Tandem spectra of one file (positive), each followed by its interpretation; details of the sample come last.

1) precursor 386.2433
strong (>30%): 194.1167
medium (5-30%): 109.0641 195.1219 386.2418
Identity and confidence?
Fragment formulas: 194.1167 C11H16NO2+, 109.0641 C7H9O+. C22H31N3O3, seen as [M+H]+; assigned to COc1ccccc1N1CCN(CCN2C(=O)CC3(CCCC3)CC2=O)CC1. Likely class: Diazinanes. Confidence 0.97. Retention time: 235 s.
Candidates for C22H31N3O3 [M+H]+, with the chance of each: COc1ccccc1N1CCN(CCN2C(=O)CC3(CCCC3)CC2=O)CC1: 0.97; something else: 0.03

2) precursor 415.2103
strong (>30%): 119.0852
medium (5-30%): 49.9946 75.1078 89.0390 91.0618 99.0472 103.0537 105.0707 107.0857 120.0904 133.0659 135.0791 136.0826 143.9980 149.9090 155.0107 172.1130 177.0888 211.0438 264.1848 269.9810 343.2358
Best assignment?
Fragments: 135.0791 C9H11O+, 119.0852 C9H11+, 107.0857 C8H11+. Ion formula C24H31O6+; adduct and structure open. Confidence 0.92. Retention time: 312 s.
Candidates, with the chance of each: COCC(Cc1ccc(OC)c(OC)c1)C(COC)Cc1cc(OC)c2c(c1)OCO2 as [M+H-H2O]+: 0.19; Dimethyldibenzylidene sorbitol, Cc1ccc(C2OC3COC(c4ccc(C)c(C)c4)OC3C(C(O)CO)O2)cc1C as [M+H]+: 0.04; something else: 0.77

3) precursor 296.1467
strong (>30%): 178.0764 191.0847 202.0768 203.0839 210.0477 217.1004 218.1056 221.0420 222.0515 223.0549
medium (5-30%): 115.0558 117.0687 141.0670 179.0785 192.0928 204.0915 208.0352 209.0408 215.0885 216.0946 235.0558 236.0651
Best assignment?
Ion formula C19H22NS+; adduct and structure open. Confidence 1.00. Retention time: 250 s.

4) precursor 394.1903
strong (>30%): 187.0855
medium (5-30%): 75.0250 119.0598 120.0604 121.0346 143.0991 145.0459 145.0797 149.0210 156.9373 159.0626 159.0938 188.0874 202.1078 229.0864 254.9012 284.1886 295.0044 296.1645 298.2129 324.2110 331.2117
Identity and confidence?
C23H24FN3O2, seen as [M+H]+; assigned to Pirenperone, Cc1nc2ccccn2c(=O)c1CCN1CCC(C(=O)c2ccc(F)cc2)CC1. Likely class: Organooxygen compounds. Confidence 1.00. Retention time: 209 s.
Candidates for C23H24FN3O2 [M+H]+, with the chance of each: Pirenperone, Cc1nc2ccccn2c(=O)c1CCN1CCC(C(=O)c2ccc(F)cc2)CC1: 1.00; something else: 0.00

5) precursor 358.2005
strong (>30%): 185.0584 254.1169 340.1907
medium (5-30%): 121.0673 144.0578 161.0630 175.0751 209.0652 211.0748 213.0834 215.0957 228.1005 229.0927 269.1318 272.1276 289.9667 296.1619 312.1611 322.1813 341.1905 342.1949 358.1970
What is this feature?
Peaks explained: 340.1907 C21H26NO3+, 254.1169 C16H16NO2+. Ion formula C21H28NO4+; adduct and structure open. Likely class: Phenanthrenes and derivatives. Confidence 1.00. Retention time: 184 s.

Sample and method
Acquired on: maXis
Preparation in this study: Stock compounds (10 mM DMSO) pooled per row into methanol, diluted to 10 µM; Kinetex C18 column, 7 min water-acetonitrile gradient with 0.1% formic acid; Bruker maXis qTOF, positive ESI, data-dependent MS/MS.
Run details: extract: methanol; dose: 10 µM; run type: standard
Data set: NIH Pharmacologically Active Library
Repository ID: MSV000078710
